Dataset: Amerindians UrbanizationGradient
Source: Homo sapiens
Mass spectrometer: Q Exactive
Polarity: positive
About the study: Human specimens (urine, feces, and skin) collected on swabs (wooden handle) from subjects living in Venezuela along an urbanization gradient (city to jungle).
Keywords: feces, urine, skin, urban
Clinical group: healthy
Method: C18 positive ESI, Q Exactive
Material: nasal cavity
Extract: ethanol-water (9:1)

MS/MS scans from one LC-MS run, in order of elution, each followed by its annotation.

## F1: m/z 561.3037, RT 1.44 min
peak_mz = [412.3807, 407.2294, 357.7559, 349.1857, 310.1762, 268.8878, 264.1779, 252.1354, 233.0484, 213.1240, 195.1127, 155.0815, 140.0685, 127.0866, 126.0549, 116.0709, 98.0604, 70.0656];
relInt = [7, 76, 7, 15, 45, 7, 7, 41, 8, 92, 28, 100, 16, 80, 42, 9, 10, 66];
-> Likely formula C27H40N6O7 ([M+H]+, ion C27H41N6O7+). Likely class: Polypeptides.
Fragment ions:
- 407.2294 C20H31N4O5+
- 349.1857 C17H25N4O4+
- 310.1762 C15H24N3O4+
- 252.1354 C12H18N3O3+
- 213.1240 C10H17N2O3+
- 195.1127 C10H15N2O2+
- 155.0815 C7H11N2O2+
- 140.0685 C5H8N4O+•
- 127.0866 C6H11N2O+
- 126.0549 C6H8NO2+
- 116.0709 C5H10NO2+
- 98.0604 C5H8NO+
- 70.0656 C4H8N+
Possible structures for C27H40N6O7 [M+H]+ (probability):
- NCC(=O)N1CCCC1C(=O)N1CCCC1C(=O)N1CCCC1C(=O)N1CCCC1C(=O)N1CCCC1C(=O)O: 0.47
- O=C(NCC(=O)N1CCCC1C(=O)N1CCCC1C(=O)N1CCCC1C(=O)N1CCCC1C(=O)O)C1CCCN1 (in silico): 0.03
- not listed: 0.50

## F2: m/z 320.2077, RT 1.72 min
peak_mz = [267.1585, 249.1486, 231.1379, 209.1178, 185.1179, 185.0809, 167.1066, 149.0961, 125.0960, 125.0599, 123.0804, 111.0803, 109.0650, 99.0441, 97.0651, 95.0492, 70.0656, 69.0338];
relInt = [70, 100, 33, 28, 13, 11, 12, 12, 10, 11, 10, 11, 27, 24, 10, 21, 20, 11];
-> Ion formula C15H30NO6+; adduct and structure open.
Fragment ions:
- 267.1585 C15H23O4+
- 249.1486 C15H21O3+
- 231.1379 C15H19O2+
- 209.1178 C12H17O3+
- 185.1179 C10H17O3+
- 167.1066 C10H15O2+
- 149.0961 C10H13O+
- 125.0599 C7H9O2+
- 111.0803 C7H11O+
- 109.0650 C7H9O+
- 99.0441 C5H7O2+
- 97.0651 C6H9O+
- 95.0492 C6H7O+
- 69.0338 C4H5O+

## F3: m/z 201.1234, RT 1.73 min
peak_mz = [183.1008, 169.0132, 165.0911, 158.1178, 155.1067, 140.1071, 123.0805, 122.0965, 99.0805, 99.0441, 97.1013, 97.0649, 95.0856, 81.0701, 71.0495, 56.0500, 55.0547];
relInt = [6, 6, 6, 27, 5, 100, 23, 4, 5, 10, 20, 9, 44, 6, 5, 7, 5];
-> Ion formula C9H17N2O3+; adduct and structure open.
Fragment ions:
- 158.1178 C8H16NO2+
- 140.1071 C8H14NO+
- 122.0965 C8H12N+
- 99.0805 C6H11O+
- 99.0441 C5H7O2+
- 97.1013 C7H13+
- 97.0649 C6H9O+
- 95.0856 C7H11+
- 81.0701 C6H9+
- 71.0495 C4H7O+
- 56.0500 C3H6N+
- 55.0547 C4H7+

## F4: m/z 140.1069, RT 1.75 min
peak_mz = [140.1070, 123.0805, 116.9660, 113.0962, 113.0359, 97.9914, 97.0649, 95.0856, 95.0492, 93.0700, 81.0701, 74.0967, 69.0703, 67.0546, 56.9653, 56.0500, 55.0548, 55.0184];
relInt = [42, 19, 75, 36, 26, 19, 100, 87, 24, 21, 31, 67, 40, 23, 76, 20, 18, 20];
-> Ion formula C8H14NO+; adduct and structure open.
Fragment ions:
- 140.1070 C8H14NO+ precursor
- 113.0962 C7H13O+
- 97.0649 C6H9O+
- 95.0856 C7H11+
- 95.0492 C6H7O+
- 93.0700 C7H9+
- 81.0701 C6H9+
- 74.0967 C4H12N+
- 69.0703 C5H9+
- 67.0546 C5H7+
- 56.0500 C3H6N+
- 55.0548 C4H7+
- 55.0184 C3H3O+

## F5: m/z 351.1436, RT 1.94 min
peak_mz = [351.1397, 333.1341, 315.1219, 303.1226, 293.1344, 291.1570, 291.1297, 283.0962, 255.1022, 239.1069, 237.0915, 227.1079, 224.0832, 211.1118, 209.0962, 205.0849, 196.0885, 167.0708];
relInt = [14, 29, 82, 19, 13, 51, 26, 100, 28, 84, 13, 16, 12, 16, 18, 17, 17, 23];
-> Formula only (level 4): C18H22O7, [M+H]+.
Fragment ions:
- 333.1341 C18H21O6+
- 315.1219 C18H19O5+
- 303.1226 C17H19O5+
- 283.0962 C17H15O4+
- 255.1022 C16H15O3+
- 239.1069 C16H15O2+
- 237.0915 C16H13O2+
- 227.1079 C15H15O2+
- 224.0832 C15H12O2+•
- 211.1118 C15H15O+
- 209.0962 C15H13O+
- 205.0849 C12H13O3+
- 196.0885 C14H12O+•
- 167.0708 C9H11O3+

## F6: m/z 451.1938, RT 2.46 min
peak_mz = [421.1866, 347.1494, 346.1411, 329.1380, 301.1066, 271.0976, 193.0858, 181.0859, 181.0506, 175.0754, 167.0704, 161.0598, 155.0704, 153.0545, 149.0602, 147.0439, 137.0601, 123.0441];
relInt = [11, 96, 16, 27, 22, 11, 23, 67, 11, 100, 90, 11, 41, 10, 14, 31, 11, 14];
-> Likely formula C23H30O9 ([M+H]+, ion C23H31O9+).
Fragment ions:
- 421.1866 C22H29O8+
- 347.1494 C19H23O6+
- 346.1411 C19H22O6+•
- 329.1380 C19H21O5+
- 301.1066 C17H17O5+
- 271.0976 C16H15O4+
- 193.0858 C11H13O3+
- 181.0859 C10H13O3+
- 181.0506 C9H9O4+
- 175.0754 C11H11O2+
- 167.0704 C9H11O3+
- 161.0598 C10H9O2+
- 155.0704 C8H11O3+
- 153.0545 C8H9O3+
- 149.0602 C9H9O2+
- 147.0439 C9H7O2+
- 137.0601 C8H9O2+
- 123.0441 C7H7O2+

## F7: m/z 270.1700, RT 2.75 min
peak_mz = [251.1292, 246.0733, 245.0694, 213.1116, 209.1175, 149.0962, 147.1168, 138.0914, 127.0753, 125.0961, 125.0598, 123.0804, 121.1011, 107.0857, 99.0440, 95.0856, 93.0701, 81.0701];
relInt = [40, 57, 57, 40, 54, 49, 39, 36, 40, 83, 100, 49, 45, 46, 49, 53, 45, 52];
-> Ion formula C14H24NO4+; adduct and structure open.
Fragment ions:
- 213.1116 C11H17O4+
- 209.1175 C12H17O3+
- 149.0962 C10H13O+
- 147.1168 C11H15+
- 127.0753 C7H11O2+
- 125.0598 C7H9O2+
- 107.0857 C8H11+
- 99.0440 C5H7O2+
- 95.0856 C7H11+
- 93.0701 C7H9+
- 81.0701 C6H9+

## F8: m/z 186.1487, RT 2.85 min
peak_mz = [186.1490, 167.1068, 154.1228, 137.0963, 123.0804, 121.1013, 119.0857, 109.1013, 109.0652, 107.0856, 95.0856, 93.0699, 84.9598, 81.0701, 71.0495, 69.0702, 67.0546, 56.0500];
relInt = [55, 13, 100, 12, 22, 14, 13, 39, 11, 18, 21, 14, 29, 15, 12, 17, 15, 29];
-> Likely formula C10H19NO2 ([M+H]+, ion C10H20NO2+).
Fragment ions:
- 186.1490 C10H20NO2+ precursor
- 154.1228 C9H16NO+
- 137.0963 C9H13O+
- 119.0857 C9H11+
- 109.1013 C8H13+
- 109.0652 C7H9O+
- 107.0856 C8H11+
- 95.0856 C7H11+
- 93.0699 C7H9+
- 81.0701 C6H9+
- 71.0495 C4H7O+
- 69.0702 C5H9+
- 67.0546 C5H7+
- 56.0500 C3H6N+

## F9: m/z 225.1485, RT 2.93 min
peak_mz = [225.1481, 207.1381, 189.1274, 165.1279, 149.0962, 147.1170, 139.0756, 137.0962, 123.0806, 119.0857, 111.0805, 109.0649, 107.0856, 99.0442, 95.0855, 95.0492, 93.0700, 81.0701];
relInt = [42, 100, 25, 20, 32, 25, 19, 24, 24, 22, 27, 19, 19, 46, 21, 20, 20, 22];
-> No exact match. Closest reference: 2-(6-hydroxy-6-methyloctyl)-2H-furan-5-one, CCC(C)(O)CCCCCC1C=CC(=O)O1 ([M+H-H2O]+ 209.1536), shifted by +15.9949 (+O). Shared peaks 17, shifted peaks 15. Ion formula C13H21O3+. The link is tentative.
Fragment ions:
- 225.1481 C13H21O3+ precursor
- 207.1381 C13H19O2+
- 189.1274 C13H17O+
- 165.1279 C11H17O+
- 149.0962 C10H13O+
- 147.1170 C11H15+
- 139.0756 C8H11O2+
- 137.0962 C9H13O+
- 119.0857 C9H11+
- 111.0805 C7H11O+
- 109.0649 C7H9O+
- 107.0856 C8H11+
- 99.0442 C5H7O2+
- 95.0855 C7H11+
- 95.0492 C6H7O+
- 93.0700 C7H9+
- 81.0701 C6H9+

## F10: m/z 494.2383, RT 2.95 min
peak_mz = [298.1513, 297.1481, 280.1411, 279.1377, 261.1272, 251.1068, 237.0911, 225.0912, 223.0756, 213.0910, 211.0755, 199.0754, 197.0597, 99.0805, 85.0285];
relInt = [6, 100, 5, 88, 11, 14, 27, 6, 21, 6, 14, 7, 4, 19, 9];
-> Likely formula C25H32O9 ([M+NH4]+, ion C25H36NO9+).
Fragment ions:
- 297.1481 C19H21O3+
- 261.1272 C19H17O+
- 251.1068 C17H15O2+
- 237.0911 C16H13O2+
- 225.0912 C15H13O2+
- 223.0756 C15H11O2+
- 213.0910 C14H13O2+
- 211.0755 C14H11O2+
- 199.0754 C13H11O2+
- 197.0597 C13H9O2+
- 99.0805 C6H11O+
- 85.0285 C4H5O2+

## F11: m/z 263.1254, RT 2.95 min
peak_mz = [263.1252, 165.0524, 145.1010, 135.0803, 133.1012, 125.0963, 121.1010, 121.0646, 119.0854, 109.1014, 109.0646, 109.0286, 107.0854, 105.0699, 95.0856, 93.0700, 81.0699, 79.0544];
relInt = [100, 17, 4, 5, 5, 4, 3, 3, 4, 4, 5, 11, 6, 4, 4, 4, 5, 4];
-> Ion formula C13H20NaO4+; adduct and structure open. Another ion of the same compound would help confirm this.
Fragment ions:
- 263.1252 C13H20NaO4+ precursor
- 165.0524 C7H10NaO3+
- 145.1010 C11H13+
- 135.0803 C9H11O+
- 121.0646 C8H9O+
- 119.0854 C9H11+
- 109.1014 C8H13+
- 109.0646 C7H9O+
- 109.0286 C6H5O2+
- 107.0854 C8H11+
- 105.0699 C8H9+
- 95.0856 C7H11+
- 93.0700 C7H9+
- 81.0699 C6H9+
- 79.0544 C6H7+

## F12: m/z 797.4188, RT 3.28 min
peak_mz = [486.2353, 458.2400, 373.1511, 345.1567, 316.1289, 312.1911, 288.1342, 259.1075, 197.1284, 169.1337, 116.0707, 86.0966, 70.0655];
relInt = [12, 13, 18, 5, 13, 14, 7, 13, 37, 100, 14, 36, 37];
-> Likely formula C39H56N8O10 ([M+H]+, ion C39H57N8O10+). Likely class: Polypeptides.
Fragment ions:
- 316.1289 C16H18N3O4+
- 312.1911 C15H26N3O4+
- 288.1342 C15H18N3O3+
- 259.1075 C14H15N2O3+
- 197.1284 C10H17N2O2+
- 169.1337 C9H17N2O+
- 116.0707 C5H10NO2+
- 86.0966 C5H12N+
- 70.0655 C4H8N+

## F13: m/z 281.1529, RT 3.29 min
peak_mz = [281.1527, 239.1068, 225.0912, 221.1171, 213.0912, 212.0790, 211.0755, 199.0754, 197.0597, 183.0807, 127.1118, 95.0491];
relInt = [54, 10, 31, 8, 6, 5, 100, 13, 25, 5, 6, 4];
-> Likely formula C19H20O2 ([M+H]+, ion C19H21O2+).
Fragment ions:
- 281.1527 C19H21O2+ precursor
- 239.1068 C16H15O2+
- 225.0912 C15H13O2+
- 213.0912 C14H13O2+
- 211.0755 C14H11O2+
- 199.0754 C13H11O2+
- 197.0597 C13H9O2+
- 183.0807 C13H11O+
- 127.1118 C8H15O+
- 95.0491 C6H7O+
Possible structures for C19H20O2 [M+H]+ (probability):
- Oc1ccc2cc1Oc1ccc(cc1)CCCC=CCC2: 0.37
- CC1(C2CC2)c2cc(ccc2O)CCc2ccc(O)c1c2: 0.04
- not listed: 0.59

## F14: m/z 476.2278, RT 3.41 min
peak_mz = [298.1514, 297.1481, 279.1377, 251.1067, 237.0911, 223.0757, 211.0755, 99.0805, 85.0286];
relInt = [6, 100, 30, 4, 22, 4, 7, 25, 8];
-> Likely formula C25H30O8 ([M+NH4]+, ion C25H34NO8+).
Fragment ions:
- 297.1481 C19H21O3+
- 279.1377 C19H19O2+
- 251.1067 C17H15O2+
- 237.0911 C16H13O2+
- 223.0757 C15H11O2+
- 211.0755 C14H11O2+
- 99.0805 C6H11O+
- 85.0286 C4H5O2+
Possible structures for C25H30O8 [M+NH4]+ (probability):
- O=C1CCCCc2ccc(O)c(c2)-c2cc(ccc2OC2OC(CO)C(O)C(O)C2O)CC1: 0.14
- O=C1CCCCc2ccc(OC3OC(CO)C(O)C(O)C3O)c(c2)Oc2ccc(cc2)CC1: 0.11
- not listed: 0.75

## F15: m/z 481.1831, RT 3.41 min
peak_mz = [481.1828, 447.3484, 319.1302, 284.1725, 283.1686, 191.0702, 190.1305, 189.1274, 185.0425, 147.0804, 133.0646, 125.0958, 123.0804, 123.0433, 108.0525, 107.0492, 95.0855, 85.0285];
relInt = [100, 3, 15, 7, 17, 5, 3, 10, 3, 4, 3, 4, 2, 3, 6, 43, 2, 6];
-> Likely formula C25H30O8 ([M+Na]+, ion C25H30NaO8+).
Fragment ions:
- 481.1828 C25H30NaO8+ precursor
- 319.1302 C19H20NaO3+
- 191.0702 C11H11O3+
- 189.1274 C13H17O+
- 185.0425 C6H10NaO5+
- 147.0804 C10H11O+
- 133.0646 C9H9O+
- 123.0433 C7H7O2+
- 107.0492 C7H7O+
- 95.0855 C7H11+
- 85.0285 C4H5O2+

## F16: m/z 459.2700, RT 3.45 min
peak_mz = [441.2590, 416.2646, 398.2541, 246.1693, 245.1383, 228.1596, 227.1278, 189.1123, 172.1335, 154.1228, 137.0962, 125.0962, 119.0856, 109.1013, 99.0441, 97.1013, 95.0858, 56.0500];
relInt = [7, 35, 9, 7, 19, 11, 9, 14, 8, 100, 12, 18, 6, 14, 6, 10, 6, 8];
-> Likely formula C22H38N2O8 ([M+H]+, ion C22H39N2O8+).
Fragment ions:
- 441.2590 C22H37N2O7+
- 416.2646 C21H38NO7+
- 398.2541 C21H36NO6+
- 246.1693 C12H24NO4+
- 245.1383 C12H21O5+
- 228.1596 C12H22NO3+
- 227.1278 C12H19O4+
- 189.1123 C9H17O4+
- 172.1335 C9H18NO2+
- 154.1228 C9H16NO+
- 137.0962 C9H13O+
- 119.0856 C9H11+
- 109.1013 C8H13+
- 99.0441 C5H7O2+
- 97.1013 C7H13+
- 95.0858 C7H11+
- 56.0500 C3H6N+

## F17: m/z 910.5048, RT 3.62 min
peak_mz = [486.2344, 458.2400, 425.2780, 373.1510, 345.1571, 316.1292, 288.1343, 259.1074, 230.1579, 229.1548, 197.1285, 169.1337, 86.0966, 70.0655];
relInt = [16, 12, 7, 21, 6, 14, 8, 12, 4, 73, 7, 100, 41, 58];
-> Likely formula C45H67N9O11 ([M+H]+, ion C45H68N9O11+). Likely class: Polypeptides.
Fragment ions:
- 288.1343 C15H18N3O3+
- 259.1074 C14H15N2O3+
- 229.1548 C11H21N2O3+
- 197.1285 C10H17N2O2+
- 169.1337 C9H17N2O+
- 86.0966 C5H12N+
- 70.0655 C4H8N+

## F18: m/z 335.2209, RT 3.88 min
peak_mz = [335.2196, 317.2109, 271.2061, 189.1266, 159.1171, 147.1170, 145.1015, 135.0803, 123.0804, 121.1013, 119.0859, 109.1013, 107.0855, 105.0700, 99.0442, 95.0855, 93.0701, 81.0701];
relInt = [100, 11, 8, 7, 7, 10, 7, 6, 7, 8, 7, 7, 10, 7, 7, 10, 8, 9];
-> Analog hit: Dihydroartemisinin | CC1CCC2C(C)C(O)OC3OC4(C)CCC1C32OO4 | [M+H-H2O]+ | delta +68.0626 | +C5H8. 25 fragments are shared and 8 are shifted. Ion formula C20H31O4+. The formula is firmer than the structure.
Fragment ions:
- 335.2196 C20H31O4+ precursor
- 317.2109 C20H29O3+
- 271.2061 C19H27O+
- 189.1266 C13H17O+
- 159.1171 C12H15+
- 147.1170 C11H15+
- 145.1015 C11H13+
- 135.0803 C9H11O+
- 119.0859 C9H11+
- 107.0855 C8H11+
- 105.0700 C8H9+
- 95.0855 C7H11+
- 93.0701 C7H9+
- 81.0701 C6H9+

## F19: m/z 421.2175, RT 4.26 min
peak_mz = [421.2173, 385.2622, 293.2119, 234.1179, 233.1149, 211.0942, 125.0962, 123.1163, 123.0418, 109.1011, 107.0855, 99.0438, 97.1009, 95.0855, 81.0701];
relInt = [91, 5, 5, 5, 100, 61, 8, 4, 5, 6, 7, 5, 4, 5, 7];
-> Likely formula C21H34O7 ([M+Na]+, ion C21H34NaO7+).
Fragment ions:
- 421.2173 C21H34NaO7+ precursor
- 293.2119 C18H29O3+
- 233.1149 C12H18NaO3+
- 211.0942 C9H16NaO4+
- 123.1163 C9H15+
- 123.0418 C5H8NaO2+
- 109.1011 C8H13+
- 107.0855 C8H11+
- 99.0438 C5H7O2+
- 97.1009 C7H13+
- 95.0855 C7H11+
- 81.0701 C6H9+

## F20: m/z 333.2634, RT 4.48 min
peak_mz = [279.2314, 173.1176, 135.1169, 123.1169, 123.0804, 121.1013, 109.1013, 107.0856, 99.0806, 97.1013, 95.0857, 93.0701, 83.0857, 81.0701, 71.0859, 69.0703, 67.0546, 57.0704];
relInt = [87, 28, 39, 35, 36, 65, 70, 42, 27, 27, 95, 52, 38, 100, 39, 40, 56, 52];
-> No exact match. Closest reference: FA 18:1;O2 ([M+H]+ 315.2530), shifted by +18.0106 (+H2O). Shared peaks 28, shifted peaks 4. Ion formula C18H37O5+. Most simply water added: a hydrated form, or a less dehydrated ion of the same compound, position undetermined. The scaffold is a hypothesis.
Fragment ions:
- 279.2314 C18H31O2+
- 135.1169 C10H15+
- 123.1169 C9H15+
- 109.1013 C8H13+
- 107.0856 C8H11+
- 99.0806 C6H11O+
- 97.1013 C7H13+
- 95.0857 C7H11+
- 93.0701 C7H9+
- 83.0857 C6H11+
- 81.0701 C6H9+
- 71.0859 C5H11+
- 69.0703 C5H9+
- 67.0546 C5H7+
- 57.0704 C4H9+

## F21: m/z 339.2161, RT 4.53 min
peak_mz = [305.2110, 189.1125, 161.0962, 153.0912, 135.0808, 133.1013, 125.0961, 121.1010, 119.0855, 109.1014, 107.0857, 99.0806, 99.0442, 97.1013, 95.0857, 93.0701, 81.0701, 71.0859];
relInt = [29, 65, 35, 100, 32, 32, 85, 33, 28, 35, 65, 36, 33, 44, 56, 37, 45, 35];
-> Tentative composition C19H31O5+.
Fragment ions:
- 189.1125 C9H17O4+
- 161.0962 C11H13O+
- 153.0912 C9H13O2+
- 135.0808 C9H11O+
- 119.0855 C9H11+
- 109.1014 C8H13+
- 107.0857 C8H11+
- 99.0806 C6H11O+
- 99.0442 C5H7O2+
- 97.1013 C7H13+
- 95.0857 C7H11+
- 93.0701 C7H9+
- 81.0701 C6H9+
- 71.0859 C5H11+

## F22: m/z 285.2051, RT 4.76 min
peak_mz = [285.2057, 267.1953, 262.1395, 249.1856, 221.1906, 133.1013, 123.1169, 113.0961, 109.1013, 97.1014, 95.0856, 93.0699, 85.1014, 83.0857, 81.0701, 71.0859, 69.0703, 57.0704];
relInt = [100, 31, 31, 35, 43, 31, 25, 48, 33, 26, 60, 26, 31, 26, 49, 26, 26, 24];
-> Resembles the [M+H]+ spectrum of Nephromopsic acid (CCCCCCCCCCCCCC1OC(=O)C(C)C1C(=O)O, m/z 327.2530); the precursor differs by -C3H6. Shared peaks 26, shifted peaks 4. Likely C16H28O4, observed as [M+H]+. The formula is firmer than the structure.
Fragment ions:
- 285.2057 C16H29O4+ precursor
- 267.1953 C16H27O3+
- 249.1856 C16H25O2+
- 221.1906 C15H25O+
- 123.1169 C9H15+
- 109.1013 C8H13+
- 97.1014 C7H13+
- 95.0856 C7H11+
- 93.0699 C7H9+
- 85.1014 C6H13+
- 83.0857 C6H11+
- 81.0701 C6H9+
- 71.0859 C5H11+
- 69.0703 C5H9+
- 57.0704 C4H9+

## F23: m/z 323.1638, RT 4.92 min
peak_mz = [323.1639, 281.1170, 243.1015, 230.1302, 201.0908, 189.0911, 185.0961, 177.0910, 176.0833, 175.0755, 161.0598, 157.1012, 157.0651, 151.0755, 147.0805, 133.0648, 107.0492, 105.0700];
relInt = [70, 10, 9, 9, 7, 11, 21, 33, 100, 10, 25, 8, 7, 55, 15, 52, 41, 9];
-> Level 4: C21H23O3+.
Fragment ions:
- 323.1639 C21H23O3+ precursor
- 281.1170 C18H17O3+
- 243.1015 C15H15O3+
- 201.0908 C13H13O2+
- 189.0911 C12H13O2+
- 185.0961 C13H13O+
- 177.0910 C11H13O2+
- 176.0833 C11H12O2+•
- 175.0755 C11H11O2+
- 161.0598 C10H9O2+
- 157.1012 C12H13+
- 157.0651 C11H9O+
- 151.0755 C9H11O2+
- 147.0805 C10H11O+
- 133.0648 C9H9O+
- 107.0492 C7H7O+
- 105.0700 C8H9+

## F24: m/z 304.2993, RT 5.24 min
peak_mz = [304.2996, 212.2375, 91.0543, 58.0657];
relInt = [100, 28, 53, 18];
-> Ion formula C21H38N+; adduct and structure open. Likely class: Benzene and substituted derivatives.
Fragment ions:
- 304.2996 C21H38N+ precursor
- 212.2375 C14H30N+
- 91.0543 C7H7+
- 58.0657 C3H8N+

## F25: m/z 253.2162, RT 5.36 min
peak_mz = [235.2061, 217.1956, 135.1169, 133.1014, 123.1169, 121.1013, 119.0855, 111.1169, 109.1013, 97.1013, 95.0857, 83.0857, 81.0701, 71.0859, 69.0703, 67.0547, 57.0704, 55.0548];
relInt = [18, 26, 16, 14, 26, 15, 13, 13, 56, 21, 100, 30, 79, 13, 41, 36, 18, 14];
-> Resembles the [M+H-H2O]+ spectrum of FA 18:2;O (m/z 279.2319); the precursor differs by -C2H2. (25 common, 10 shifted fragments) Ion formula C16H29O2+. Treat the relationship as a lead only.
Fragment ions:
- 235.2061 C16H27O+
- 217.1956 C16H25+
- 135.1169 C10H15+
- 123.1169 C9H15+
- 119.0855 C9H11+
- 111.1169 C8H15+
- 109.1013 C8H13+
- 97.1013 C7H13+
- 95.0857 C7H11+
- 83.0857 C6H11+
- 81.0701 C6H9+
- 71.0859 C5H11+
- 69.0703 C5H9+
- 67.0547 C5H7+
- 57.0704 C4H9+
- 55.0548 C4H7+

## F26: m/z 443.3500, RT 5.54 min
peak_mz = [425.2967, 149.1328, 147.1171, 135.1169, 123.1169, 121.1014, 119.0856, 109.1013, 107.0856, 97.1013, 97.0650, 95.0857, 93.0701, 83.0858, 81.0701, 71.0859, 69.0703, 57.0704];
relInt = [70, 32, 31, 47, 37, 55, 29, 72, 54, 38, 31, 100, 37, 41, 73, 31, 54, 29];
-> Likely formula C29H46O3 ([M+H]+, ion C29H47O3+).
Fragment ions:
- 149.1328 C11H17+
- 147.1171 C11H15+
- 135.1169 C10H15+
- 123.1169 C9H15+
- 119.0856 C9H11+
- 109.1013 C8H13+
- 107.0856 C8H11+
- 97.1013 C7H13+
- 97.0650 C6H9O+
- 95.0857 C7H11+
- 93.0701 C7H9+
- 83.0858 C6H11+
- 81.0701 C6H9+
- 71.0859 C5H11+
- 69.0703 C5H9+
- 57.0704 C4H9+

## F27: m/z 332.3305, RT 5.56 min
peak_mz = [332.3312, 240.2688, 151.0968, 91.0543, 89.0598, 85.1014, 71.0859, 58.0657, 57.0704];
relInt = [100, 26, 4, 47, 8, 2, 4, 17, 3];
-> [M]+ of C23H42N: Benzyl-dimethyl-tetradecylammonium, CCCCCCCCCCCCCC[N+](C)(C)Cc1ccccc1, or an isomer much like it. Likely class: Benzene and substituted derivatives.
Fragment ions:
- 332.3312 C23H42N+ precursor
- 240.2688 C16H34N+
- 91.0543 C7H7+
- 85.1014 C6H13+
- 71.0859 C5H11+
- 58.0657 C3H8N+
- 57.0704 C4H9+
Possible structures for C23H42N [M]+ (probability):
- Benzyl-dimethyl-tetradecylammonium, CCCCCCCCCCCCCC[N+](C)(C)Cc1ccccc1: 0.95
- not listed: 0.05

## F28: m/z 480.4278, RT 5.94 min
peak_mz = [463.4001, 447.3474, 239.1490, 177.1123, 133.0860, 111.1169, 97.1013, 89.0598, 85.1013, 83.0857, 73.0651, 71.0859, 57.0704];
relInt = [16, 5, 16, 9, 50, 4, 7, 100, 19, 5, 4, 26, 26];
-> Likely formula C26H54O6 ([M+NH4]+, ion C26H58NO6+). Likely class: Organooxygen compounds.
Fragment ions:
- 463.4001 C26H55O6+
- 239.1490 C10H23O6+
- 111.1169 C8H15+
- 97.1013 C7H13+
- 85.1013 C6H13+
- 83.0857 C6H11+
- 73.0651 C4H9O+
- 71.0859 C5H11+
- 57.0704 C4H9+
Possible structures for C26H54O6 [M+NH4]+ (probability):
- 2-[2-[2-[2-(2-hexadecoxyethoxy)ethoxy]ethoxy]ethoxy]ethanol, CCCCCCCCCCCCCCCCOCCOCCOCCOCCOCCO: 0.48
- not listed: 0.52

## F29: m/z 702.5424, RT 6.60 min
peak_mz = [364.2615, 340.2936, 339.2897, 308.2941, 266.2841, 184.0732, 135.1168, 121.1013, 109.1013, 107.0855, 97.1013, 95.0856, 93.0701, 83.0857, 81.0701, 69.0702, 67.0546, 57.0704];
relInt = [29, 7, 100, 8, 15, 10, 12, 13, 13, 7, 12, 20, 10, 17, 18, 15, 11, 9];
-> [M+H]+ of PE O-34:2, C39H76NO7P.
Fragment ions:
- 364.2615 C18H39NO4P+
- 339.2897 C21H39O3+
- 308.2941 C20H38NO+
- 266.2841 C18H36N+
- 184.0732 C5H15NO4P+
- 135.1168 C10H15+
- 109.1013 C8H13+
- 107.0855 C8H11+
- 97.1013 C7H13+
- 95.0856 C7H11+
- 93.0701 C7H9+
- 83.0857 C6H11+
- 81.0701 C6H9+
- 69.0702 C5H9+
- 67.0546 C5H7+
- 57.0704 C4H9+
